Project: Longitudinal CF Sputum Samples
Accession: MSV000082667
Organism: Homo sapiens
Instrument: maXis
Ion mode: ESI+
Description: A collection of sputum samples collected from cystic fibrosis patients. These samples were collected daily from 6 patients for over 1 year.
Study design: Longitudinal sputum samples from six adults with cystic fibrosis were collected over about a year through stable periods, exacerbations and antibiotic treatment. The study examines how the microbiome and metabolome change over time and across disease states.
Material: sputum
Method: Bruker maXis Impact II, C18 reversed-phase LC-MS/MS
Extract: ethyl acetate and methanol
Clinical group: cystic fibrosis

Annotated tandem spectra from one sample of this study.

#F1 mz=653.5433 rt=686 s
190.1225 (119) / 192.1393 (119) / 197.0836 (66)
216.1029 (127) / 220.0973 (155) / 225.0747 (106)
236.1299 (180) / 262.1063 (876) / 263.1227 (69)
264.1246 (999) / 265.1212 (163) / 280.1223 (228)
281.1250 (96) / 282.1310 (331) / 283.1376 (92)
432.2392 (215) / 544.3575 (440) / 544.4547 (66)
Unassigned.

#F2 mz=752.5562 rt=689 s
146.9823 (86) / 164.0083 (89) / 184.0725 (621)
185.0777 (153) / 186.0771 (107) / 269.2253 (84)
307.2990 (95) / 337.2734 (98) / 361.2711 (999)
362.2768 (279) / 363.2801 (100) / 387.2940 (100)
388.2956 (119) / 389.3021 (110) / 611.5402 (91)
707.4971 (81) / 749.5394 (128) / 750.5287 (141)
The ion is C43H79NO7P+. Class: Glycerophospholipids. (p = 0.93).
Assigned peaks: 146.9823 = C4H4O4P+; 269.2253 = C20H29+; 307.2990 = C21H39O+; 337.2734 = C21H37O3+; 361.2711 = C23H37O3+; 389.3021 = C25H41O3+; 611.5402 = C41H71O3+; 707.4971 = C41H72O7P+

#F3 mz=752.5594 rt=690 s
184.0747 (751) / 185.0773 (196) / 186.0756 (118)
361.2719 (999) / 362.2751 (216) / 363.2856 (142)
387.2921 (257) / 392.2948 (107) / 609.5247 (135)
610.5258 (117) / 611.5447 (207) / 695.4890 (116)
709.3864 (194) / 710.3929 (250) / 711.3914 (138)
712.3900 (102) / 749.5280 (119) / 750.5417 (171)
The ion is C43H79NO7P+. Class: Glycerophospholipids. (p = 0.93).
Assigned peaks: 186.0756 = C8H12NO4+; 361.2719 = C23H37O3+; 363.2856 = C23H39O3+; 392.2948 = C27H38NO+; 609.5247 = C41H69O3+; 610.5258 = C37H73NO3P+

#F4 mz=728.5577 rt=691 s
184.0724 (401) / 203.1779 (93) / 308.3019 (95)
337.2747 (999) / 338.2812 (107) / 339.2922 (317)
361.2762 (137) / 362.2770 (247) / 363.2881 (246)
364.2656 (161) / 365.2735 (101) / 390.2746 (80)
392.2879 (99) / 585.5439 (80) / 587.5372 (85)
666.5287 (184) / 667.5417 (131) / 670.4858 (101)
The ion is C41H79NO7P+. Class: Glycerophospholipids. (p = 0.98).
Assigned peaks: 203.1779 = C15H23+; 362.2770 = C19H41NO3P+; 363.2881 = C23H39O3+; 392.2879 = C20H43NO4P+; 587.5372 = C39H71O3+

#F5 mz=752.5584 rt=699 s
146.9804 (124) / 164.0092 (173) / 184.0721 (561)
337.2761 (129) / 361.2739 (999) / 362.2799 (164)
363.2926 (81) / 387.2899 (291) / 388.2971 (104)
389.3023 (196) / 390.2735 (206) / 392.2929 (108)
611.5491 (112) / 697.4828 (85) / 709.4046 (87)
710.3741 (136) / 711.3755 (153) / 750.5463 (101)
The ion is C43H79NO7P+. Class: Glycerophospholipids. (p = 0.93).
Assigned peaks: 164.0092 = C4H7NO4P+; 361.2739 = C23H37O3+; 389.3023 = C25H41O3+; 390.2735 = C20H41NO4P+; 611.5491 = C38H76O3P+

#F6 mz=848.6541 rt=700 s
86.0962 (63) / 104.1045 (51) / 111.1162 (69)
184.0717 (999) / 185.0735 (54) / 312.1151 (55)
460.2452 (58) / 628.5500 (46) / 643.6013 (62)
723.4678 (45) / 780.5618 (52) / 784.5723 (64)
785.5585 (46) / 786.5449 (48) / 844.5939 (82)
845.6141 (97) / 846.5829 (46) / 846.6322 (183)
Level 3: PC O-42:6 | C50H90NO7P | [M+H]+.
Assigned peaks: 86.0962 = C5H12N+; 111.1162 = C8H15+; 643.6013 = C43H79O3+

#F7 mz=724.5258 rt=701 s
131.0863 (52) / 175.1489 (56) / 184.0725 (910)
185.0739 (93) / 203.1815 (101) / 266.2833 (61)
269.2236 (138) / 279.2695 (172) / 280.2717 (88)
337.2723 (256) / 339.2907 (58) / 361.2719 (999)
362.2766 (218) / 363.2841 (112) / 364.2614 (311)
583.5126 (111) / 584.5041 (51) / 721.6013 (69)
The ion is C41H75NO7P+. Class: Glycerophospholipids. (p = 0.99).
Assigned peaks: 131.0863 = C10H11+; 266.2833 = C18H36N+; 269.2236 = C20H29+; 337.2723 = C21H37O3+; 361.2719 = C23H37O3+; 584.5041 = C38H66NO3+

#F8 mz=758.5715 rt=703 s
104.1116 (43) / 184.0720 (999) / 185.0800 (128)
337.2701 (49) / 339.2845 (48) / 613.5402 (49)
phosphatidylcholine; PC 34:2; C42H80NO8P; [M+H]+.
Assigned peaks: 185.0800 = C9H13O4+; 337.2701 = C21H37O3+

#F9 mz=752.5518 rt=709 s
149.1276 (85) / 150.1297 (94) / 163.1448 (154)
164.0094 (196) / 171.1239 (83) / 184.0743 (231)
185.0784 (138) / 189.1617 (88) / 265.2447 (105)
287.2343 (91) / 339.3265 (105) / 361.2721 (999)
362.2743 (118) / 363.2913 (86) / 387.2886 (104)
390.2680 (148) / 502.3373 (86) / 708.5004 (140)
The ion is C41H80NNaO7P+. Class: Glycerophospholipids. This ion alone may not settle the call. (p = 0.92).
Assigned peaks: 339.3265 = C22H43O2+; 387.2886 = C25H39O3+

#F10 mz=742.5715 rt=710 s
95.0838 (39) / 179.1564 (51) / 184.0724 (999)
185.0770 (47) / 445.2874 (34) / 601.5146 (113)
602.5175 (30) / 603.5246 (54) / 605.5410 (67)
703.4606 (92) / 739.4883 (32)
[M+H]+ of PC O-34:3, C42H80NO7P (rule-based lipid annotation). Sum composition; the individual chains are not resolved.
Assigned peaks: 601.5146 = C39H69O4+

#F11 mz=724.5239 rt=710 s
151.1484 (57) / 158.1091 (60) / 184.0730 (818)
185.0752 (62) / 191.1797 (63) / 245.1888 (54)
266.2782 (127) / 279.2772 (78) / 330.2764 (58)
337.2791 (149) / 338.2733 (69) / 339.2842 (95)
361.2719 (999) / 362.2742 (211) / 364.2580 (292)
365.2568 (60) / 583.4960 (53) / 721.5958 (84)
The ion is C41H75NO7P+. Class: Glycerophospholipids. (p = 0.96).
Assigned peaks: 151.1484 = C11H19+; 191.1797 = C14H23+; 245.1888 = C17H25O+; 330.2764 = C22H36NO+; 361.2719 = C23H37O3+; 364.2580 = C18H39NO4P+

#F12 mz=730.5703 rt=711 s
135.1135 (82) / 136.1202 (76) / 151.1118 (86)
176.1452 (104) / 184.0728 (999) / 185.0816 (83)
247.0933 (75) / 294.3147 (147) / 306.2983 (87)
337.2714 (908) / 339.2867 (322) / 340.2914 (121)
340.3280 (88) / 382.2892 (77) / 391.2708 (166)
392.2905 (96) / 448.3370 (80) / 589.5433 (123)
The ion is C41H81NO7P+. Class: Glycerophospholipids. (p = 0.98).
Assigned peaks: 151.1118 = C10H15O+; 185.0816 = C9H13O4+; 294.3147 = C20H40N+; 337.2714 = C21H37O3+; 339.2867 = C21H39O3+

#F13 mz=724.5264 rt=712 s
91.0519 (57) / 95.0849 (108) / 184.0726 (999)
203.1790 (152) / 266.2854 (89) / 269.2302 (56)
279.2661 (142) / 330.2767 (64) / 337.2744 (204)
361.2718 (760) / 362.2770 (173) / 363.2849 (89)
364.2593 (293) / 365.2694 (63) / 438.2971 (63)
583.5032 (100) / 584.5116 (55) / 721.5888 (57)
The ion is C41H75NO7P+. Class: Glycerophospholipids. (p = 0.99).
Assigned peaks: 95.0849 = C7H11+; 203.1790 = C15H23+; 279.2661 = C19H35O+; 330.2767 = C22H36NO+; 361.2718 = C23H37O3+; 363.2849 = C23H39O3+; 438.2971 = C21H45NO6P+; 583.5032 = C39H67O3+; 584.5116 = C35H71NO3P+

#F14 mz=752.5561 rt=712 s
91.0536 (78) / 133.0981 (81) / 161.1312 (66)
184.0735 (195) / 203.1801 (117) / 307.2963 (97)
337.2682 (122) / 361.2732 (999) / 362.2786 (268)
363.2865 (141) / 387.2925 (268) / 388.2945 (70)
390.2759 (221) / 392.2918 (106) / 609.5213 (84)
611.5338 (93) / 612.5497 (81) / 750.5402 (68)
The ion is C41H80NNaO7P+. Class: Glycerophospholipids. This ion alone may not settle the call. (p = 0.93).
Assigned peaks: 91.0536 = C7H7+; 161.1312 = C12H17+; 203.1801 = C15H23+; 337.2682 = C19H38NaO3+; 361.2732 = C23H37O3+; 611.5338 = C39H72NaO3+

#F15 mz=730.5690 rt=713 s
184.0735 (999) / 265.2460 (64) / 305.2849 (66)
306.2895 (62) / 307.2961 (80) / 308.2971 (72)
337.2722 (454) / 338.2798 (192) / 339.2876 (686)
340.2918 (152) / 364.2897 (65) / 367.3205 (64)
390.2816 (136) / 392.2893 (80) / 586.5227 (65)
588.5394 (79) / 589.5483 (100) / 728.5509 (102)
The ion is C41H81NO7P+. Class: Glycerophospholipids. (p = 1.00).
Assigned peaks: 305.2849 = C21H37O+; 307.2961 = C21H39O+; 337.2722 = C21H37O3+; 339.2876 = C21H39O3+; 367.3205 = C23H43O3+; 392.2893 = C20H43NO4P+

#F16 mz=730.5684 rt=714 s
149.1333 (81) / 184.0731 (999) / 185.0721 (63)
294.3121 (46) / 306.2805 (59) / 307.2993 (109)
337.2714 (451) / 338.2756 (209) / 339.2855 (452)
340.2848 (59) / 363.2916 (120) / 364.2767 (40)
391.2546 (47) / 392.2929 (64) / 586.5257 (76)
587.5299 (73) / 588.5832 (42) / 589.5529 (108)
The ion is C41H81NO7P+. Class: Glycerophospholipids. (p = 1.00).
Assigned peaks: 294.3121 = C20H40N+; 307.2993 = C21H39O+; 337.2714 = C21H37O3+; 339.2855 = C21H39O3+; 340.2848 = C20H38NO3+; 586.5257 = C35H73NO3P+; 589.5529 = C39H73O3+

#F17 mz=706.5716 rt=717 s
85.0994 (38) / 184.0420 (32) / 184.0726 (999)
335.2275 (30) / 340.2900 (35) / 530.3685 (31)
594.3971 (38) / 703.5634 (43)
[M+H]+ of PC O-31:0, C39H80NO7P (rule-based lipid annotation). Only the total of carbons and double bonds is known.

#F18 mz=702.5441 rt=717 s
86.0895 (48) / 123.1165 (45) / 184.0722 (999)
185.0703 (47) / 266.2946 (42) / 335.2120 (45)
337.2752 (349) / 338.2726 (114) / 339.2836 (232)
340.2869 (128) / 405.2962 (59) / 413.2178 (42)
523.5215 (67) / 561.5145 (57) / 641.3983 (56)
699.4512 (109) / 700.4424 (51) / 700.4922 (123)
The ion is C39H77NO7P+. Class: Glycerophospholipids. (p = 0.96).
Assigned peaks: 123.1165 = C9H15+; 523.5215 = C38H67+

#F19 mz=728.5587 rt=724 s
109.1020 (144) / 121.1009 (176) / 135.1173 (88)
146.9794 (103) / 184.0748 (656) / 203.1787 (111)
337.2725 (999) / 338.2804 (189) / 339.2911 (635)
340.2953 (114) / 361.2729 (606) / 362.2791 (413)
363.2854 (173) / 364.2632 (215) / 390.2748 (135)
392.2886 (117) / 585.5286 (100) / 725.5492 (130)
Ion C41H79NO7P+, likely [M+H]+ of C41H78NO7P; structure open. Class: Glycerophospholipids. (p = 0.92).
Assigned peaks: 109.1020 = C8H13+; 121.1009 = C9H13+; 135.1173 = C10H15+; 203.1787 = C15H23+; 337.2725 = C21H37O3+; 361.2729 = C23H37O3+; 362.2791 = C19H41NO3P+; 364.2632 = C25H34NO+; 392.2886 = C20H43NO4P+

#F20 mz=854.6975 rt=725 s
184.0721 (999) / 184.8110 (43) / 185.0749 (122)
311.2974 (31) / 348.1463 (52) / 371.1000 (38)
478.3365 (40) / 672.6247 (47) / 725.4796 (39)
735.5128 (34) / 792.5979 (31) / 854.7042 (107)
ether phosphatidylcholine; PC O-42:3; C50H96NO7P; [M+H]+. Sum composition; the individual chains are not resolved.
Assigned peaks: 672.6247 = C44H82NO3+; 854.7042 = precursor

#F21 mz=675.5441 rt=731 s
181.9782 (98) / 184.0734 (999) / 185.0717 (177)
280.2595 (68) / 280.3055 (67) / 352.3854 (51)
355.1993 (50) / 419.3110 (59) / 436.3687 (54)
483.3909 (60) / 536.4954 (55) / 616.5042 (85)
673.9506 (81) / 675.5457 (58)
[M+H]+ of SM 32:1;O2, C37H75N2O6P (rule-based lipid annotation). Only the total of carbons and double bonds is known.
Assigned peaks: 616.5042 = C35H71NO5P+; 675.5457 = precursor

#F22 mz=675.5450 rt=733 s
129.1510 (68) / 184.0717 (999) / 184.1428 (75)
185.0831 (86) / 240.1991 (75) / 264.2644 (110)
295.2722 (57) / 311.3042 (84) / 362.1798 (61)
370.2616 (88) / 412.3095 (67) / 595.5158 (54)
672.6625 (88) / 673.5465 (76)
Fragments are those of a sphingomyelin. Mass fits SM 32:1;O2, C37H75N2O6P, as [M+H]+. Only the total of carbons and double bonds is known.
Assigned peaks: 295.2722 = C18H35N2O+; 311.3042 = C19H39N2O+

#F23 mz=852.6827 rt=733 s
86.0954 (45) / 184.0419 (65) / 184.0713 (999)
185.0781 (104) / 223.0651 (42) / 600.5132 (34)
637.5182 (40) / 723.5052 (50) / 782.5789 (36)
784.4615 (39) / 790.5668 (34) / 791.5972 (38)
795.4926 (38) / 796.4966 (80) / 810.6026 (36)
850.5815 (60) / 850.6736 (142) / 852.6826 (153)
Lipid: PC O-42:4 (C50H94NO7P, [M+H]+).
Assigned peaks: 86.0954 = C5H12N+; 852.6826 = precursor

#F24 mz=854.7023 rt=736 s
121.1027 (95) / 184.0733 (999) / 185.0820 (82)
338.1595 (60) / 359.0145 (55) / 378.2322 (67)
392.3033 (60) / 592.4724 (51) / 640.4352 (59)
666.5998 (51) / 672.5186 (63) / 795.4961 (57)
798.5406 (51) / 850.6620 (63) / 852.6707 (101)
Level 3: PC O-42:3 | C50H96NO7P | [M+H]+.
Assigned peaks: 592.4724 = C32H67NO6P+

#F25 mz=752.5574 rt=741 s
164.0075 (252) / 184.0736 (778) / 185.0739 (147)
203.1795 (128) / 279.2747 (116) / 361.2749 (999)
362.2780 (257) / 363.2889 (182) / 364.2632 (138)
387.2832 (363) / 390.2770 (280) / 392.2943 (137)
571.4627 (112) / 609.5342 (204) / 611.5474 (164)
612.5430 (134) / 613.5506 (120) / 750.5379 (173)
The ion is C43H79NO7P+. Class: Glycerophospholipids. (p = 0.98).
Assigned peaks: 203.1795 = C15H23+; 363.2889 = C23H39O3+; 364.2632 = C25H34NO+; 392.2943 = C27H38NO+; 609.5342 = C38H74O3P+; 611.5474 = C38H76O3P+; 612.5430 = C37H75NO3P+; 613.5506 = C41H73O3+

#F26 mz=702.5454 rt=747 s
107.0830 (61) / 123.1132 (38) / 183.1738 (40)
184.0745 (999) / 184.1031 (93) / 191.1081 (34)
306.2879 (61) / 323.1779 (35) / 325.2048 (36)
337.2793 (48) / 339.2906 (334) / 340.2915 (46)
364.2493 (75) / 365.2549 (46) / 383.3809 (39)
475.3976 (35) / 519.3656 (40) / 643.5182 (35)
The ion is C39H77NO7P+. Class: Glycerophospholipids. (p = 0.96).
Assigned peaks: 183.1738 = C12H23O+; 364.2493 = C21H34NO4+

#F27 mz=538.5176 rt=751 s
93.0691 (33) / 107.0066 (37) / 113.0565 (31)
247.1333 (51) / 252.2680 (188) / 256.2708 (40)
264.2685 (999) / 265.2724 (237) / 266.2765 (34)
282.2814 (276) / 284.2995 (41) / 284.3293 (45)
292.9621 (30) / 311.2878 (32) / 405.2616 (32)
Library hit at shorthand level: Cer 18:1;O2/16:0 | C34H67NO3 | [M+H]+. Double-bond positions are not determined. Compound class: ceramide.
Assigned peaks: 252.2680 = C17H34N+; 264.2685 = C18H34N+

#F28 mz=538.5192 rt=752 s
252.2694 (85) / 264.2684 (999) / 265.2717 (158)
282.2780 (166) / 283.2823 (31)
Level 3: Cer 18:1;O2/16:0 | C34H67NO3 | [M+H]+. Double-bond positions are not determined.
Assigned peaks: 252.2694 = C17H34N+; 264.2684 = C18H34N+; 282.2780 = C18H36NO+

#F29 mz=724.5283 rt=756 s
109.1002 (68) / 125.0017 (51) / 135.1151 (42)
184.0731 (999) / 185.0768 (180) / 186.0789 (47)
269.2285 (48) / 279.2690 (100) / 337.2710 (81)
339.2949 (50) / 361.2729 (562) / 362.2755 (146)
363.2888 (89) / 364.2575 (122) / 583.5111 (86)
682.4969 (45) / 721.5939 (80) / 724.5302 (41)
The ion is C41H75NO7P+. Class: Glycerophospholipids. (p = 0.99).
Assigned peaks: 109.1002 = C8H13+; 135.1151 = C10H15+; 279.2690 = C19H35O+; 337.2710 = C21H37O3+; 361.2729 = C23H37O3+; 363.2888 = C23H39O3+; 364.2575 = C18H39NO4P+; 724.5302 = precursor
